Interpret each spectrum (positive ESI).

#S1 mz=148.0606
mz 84.0445 intensity 1000 (C4H6NO+ (CH2O2 + H2O lost)),
mz 84.0809 intensity 812,
mz 85.0479 intensity 78,
mz 89.9400 intensity 66,
mz 101.1157 intensity 76,
mz 102.0551 intensity 171 (C4H8NO2+ (CH2O2 lost)),
mz 107.9506 intensity 70,
mz 130.0502 intensity 633 (C5H8NO3+ (H2O lost)),
mz 130.0866 intensity 363,
mz 130.9667 intensity 124
Best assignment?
[M+H]+ of C5H9NO4: glutamic acid, NC(CCC(=O)O)C(=O)O. Likely class: Carboxylic acids and derivatives. RT 0.7 min.
Structure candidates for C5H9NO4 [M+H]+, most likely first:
- 95% glutamic acid, NC(CCC(=O)O)C(=O)O
- 5% none of these

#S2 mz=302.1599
mz 60.0813 intensity 277 (C3H10N+),
mz 71.0496 intensity 171 (C4H7O+),
mz 85.0286 intensity 896 (C4H5O2+),
mz 113.0599 intensity 579 (C6H9O2+),
mz 126.0553 intensity 280 (C6H8NO2+),
mz 159.0652 intensity 157 (C7H11O4+),
mz 163.0343 intensity 221,
mz 197.0816 intensity 247 (C10H13O4+),
mz 243.0866 intensity 211 (C11H15O6+ (C3H9N lost)),
mz 302.1601 intensity 1000 (C14H24NO6+ (precursor))
What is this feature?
Level 3: CAR 7:2;O2 | C14H23NO6 | [M+H]+. Only the carbons, unsaturation and extra oxygens of the chain are known. RT 0.7 min.

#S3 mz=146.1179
mz 81.0337 intensity 41,
mz 83.0493 intensity 37,
mz 84.0446 intensity 411 (C4H6NO+ (C3H10O lost)),
mz 84.0809 intensity 360 (C5H10N+ (C2H6O2 lost)),
mz 100.1122 intensity 1000 (C6H14N+ (CH2O2 lost)),
mz 101.1156 intensity 73,
mz 102.0551 intensity 39,
mz 128.0710 intensity 48,
mz 130.0503 intensity 357,
mz 130.0867 intensity 151 (C6H12NO2+ (CH4 lost))
Best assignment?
The ion is C7H16NO2+. Likely class: Carboxylic acids and derivatives. RT 0.7 min.

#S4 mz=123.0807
mz 56.9653 intensity 150,
mz 70.0129 intensity 310,
mz 79.0181 intensity 1000 (C5H3O+ (C3H8 lost)),
mz 79.0544 intensity 60 (C6H7+ (C2H4O lost)),
mz 88.0233 intensity 247,
mz 95.0492 intensity 178 (C6H7O+ (C2H4 lost)),
mz 96.0444 intensity 155,
mz 97.0077 intensity 61,
mz 100.0244 intensity 100,
mz 123.0807 intensity 778 (C8H11O+ (precursor))
What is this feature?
The ion is C8H11O+. May be an in-source fragment. RT 0.8 min.

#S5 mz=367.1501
mz 130.0654 intensity 276 (C9H8N+),
mz 144.0811 intensity 407 (C10H10N+),
mz 146.0603 intensity 401 (C9H8NO+),
mz 156.0809 intensity 391 (C11H10N+),
mz 188.0710 intensity 895 (C11H10NO2+),
mz 229.0973 intensity 1000 (C13H13N2O2+),
mz 258.1129 intensity 273 (C15H16NO3+),
mz 276.1232 intensity 276 (C15H18NO4+ (C2H5NO3 lost)),
mz 332.1130 intensity 473 (C17H18NO6+ (H2O + NH3 lost)),
mz 349.1396 intensity 497
Identity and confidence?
[M+H]+ of C17H22N2O7. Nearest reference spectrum 1-beta-D-Glucopyranosyl-L-tryptophan, NC(Cc1cn(C2OC(CO)C(O)C(O)C2O)c2ccccc12)C(=O)O; the fit is partial, so an isomer is as likely. Compound class: Nucleosides, nucleotides, and analogues > Nucleoside and nucleotide analogues. RT 0.9 min.

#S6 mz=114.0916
mz 55.9349 intensity 13,
mz 68.0499 intensity 14 (C4H6N+ (C2H6O lost)),
mz 69.0702 intensity 23 (C5H9+ (CH3NO lost)),
mz 70.0654 intensity 204 (C4H8N+ (C2H4O lost)),
mz 72.0811 intensity 32 (C4H10N+ (C2H2O lost)),
mz 72.9374 intensity 124,
mz 86.0714 intensity 21,
mz 90.9477 intensity 45,
mz 96.0808 intensity 17 (C6H10N+ (H2O lost)),
mz 114.0916 intensity 1000 (C6H12NO+ (precursor))
Which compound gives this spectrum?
The ion is C6H12NO+. RT 0.9 min.
Structure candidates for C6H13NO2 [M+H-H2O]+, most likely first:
- 13% Aminocaproic acid, NCCCCCC(=O)O
- 4% 5-amino-3-methylpentanoic acid, CC(CCN)CC(=O)O
- 83% none of these

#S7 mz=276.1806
mz 60.0812 intensity 144 (C3H10N+),
mz 73.0651 intensity 1000 (C4H9O+),
mz 80.9480 intensity 92,
mz 81.0338 intensity 82 (C5H5O+),
mz 82.9452 intensity 57,
mz 85.0285 intensity 481 (C4H5O2+),
mz 121.0287 intensity 56 (C7H5O2+),
mz 164.9206 intensity 117,
mz 195.7897 intensity 55,
mz 276.1807 intensity 806 (C13H26NO5+ (precursor))
Identity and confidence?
CAR 6:0;O, C13H25NO5, [M+H]+; acylcarnitine by its class-specific fragments. RT 0.9 min.

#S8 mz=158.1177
mz 55.9349 intensity 89,
mz 106.9921 intensity 150,
mz 112.1123 intensity 152 (C7H14N+ (CH2O2 lost)),
mz 113.9639 intensity 159,
mz 125.0028 intensity 132,
mz 128.9510 intensity 144,
mz 135.9458 intensity 72,
mz 140.1074 intensity 1000 (C8H14NO+ (H2O lost)),
mz 141.1106 intensity 91,
mz 158.1176 intensity 358 (C8H16NO2+ (precursor))
What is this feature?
The ion is C8H16NO2+. RT 1.0 min.

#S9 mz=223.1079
mz 120.0810 intensity 1000 (C8H10N+ phenylalanine immonium),
mz 121.0843 intensity 98,
mz 155.9747 intensity 35,
mz 164.9206 intensity 42,
mz 166.0864 intensity 651 (C9H12NO2+ (*NC(Cc1ccccc1)C(=O)O)),
mz 167.0898 intensity 67,
mz 177.1025 intensity 229 (C10H13N2O+ (CH2O2 lost)),
mz 177.9565 intensity 29,
mz 200.9731 intensity 34,
mz 223.1078 intensity 37 (C11H15N2O3+ (precursor))
Identity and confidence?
Neutral formula C11H14N2O3 ([M+H]+); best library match Glycyl-L-phenylalanine, SMILES NCC(=O)NC(Cc1ccccc1)C(=O)O. Belongs to Organic acids and derivatives > Carboxylic acids and derivatives. RT 1.0 min.

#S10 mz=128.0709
mz 69.0339 intensity 158 (C4H5O+ (C2H5NO lost)),
mz 82.0653 intensity 832 (C5H8N+ (CH2O2 lost)),
mz 84.0445 intensity 382 (C4H6NO+ (C2H4O lost)),
mz 86.9928 intensity 169,
mz 97.0077 intensity 189,
mz 100.0245 intensity 190,
mz 100.0757 intensity 189 (C5H10NO+ (CO lost)),
mz 105.0035 intensity 225,
mz 110.0603 intensity 211 (C6H8NO+ (H2O lost)),
mz 128.0709 intensity 1000 (C6H10NO2+ (precursor))
Identity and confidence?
The ion is C6H10NO2+. RT 1.0 min.
Structure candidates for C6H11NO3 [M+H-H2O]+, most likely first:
- 9% Allysine, NC(CCCC=O)C(=O)O
- 5% 4-amino-5-oxohexanoic acid, CC(=O)C(N)CCC(=O)O
- 86% none of these

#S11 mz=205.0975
mz 118.0653 intensity 69 (C8H8N+ (C3H5NO2 lost)),
mz 132.0811 intensity 43 (C9H10N+ (C2H3NO2 lost)),
mz 144.0811 intensity 122 (C10H10N+ (CH3NO2 lost)),
mz 145.0843 intensity 13,
mz 146.0603 intensity 758 (C9H8NO+ (C2H5NO lost)),
mz 147.0636 intensity 82,
mz 159.0917 intensity 78 (C10H11N2+ (CH2O2 lost)),
mz 170.0601 intensity 39 (C11H8NO+ (H2O + NH3 lost)),
mz 188.0710 intensity 1000 (C11H10NO2+ (NH3 lost)),
mz 189.0743 intensity 137
Best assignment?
Neutral formula C11H12N2O2 ([M+H]+); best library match Tryptophan, SMILES NC(Cc1c[nH]c2ccccc12)C(=O)O. Could also be O=C(O)CNCc1c[nH]c2ccccc12. Compound class: Organoheterocyclic compounds > Indoles and derivatives. RT 1.0 min.

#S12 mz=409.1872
mz 118.0653 intensity 11,
mz 132.0811 intensity 12,
mz 144.0811 intensity 28,
mz 146.0603 intensity 182 (C9H8NO+),
mz 147.0636 intensity 18,
mz 159.0917 intensity 26,
mz 188.0710 intensity 1000 (C11H10NO2+),
mz 189.0744 intensity 120,
mz 205.0975 intensity 305 (C11H13N2O2+),
mz 206.1010 intensity 38
What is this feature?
The ion is C22H25N4O4+. Likely class: Indoles and derivatives. RT 1.0 min.
Structure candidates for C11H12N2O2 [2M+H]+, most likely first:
- 30% Tryptophan, NC(Cc1c[nH]c2ccccc12)C(=O)O
- 70% none of these

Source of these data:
Organism or sample type: Homo sapiens
MS platform: Q Exactive
Study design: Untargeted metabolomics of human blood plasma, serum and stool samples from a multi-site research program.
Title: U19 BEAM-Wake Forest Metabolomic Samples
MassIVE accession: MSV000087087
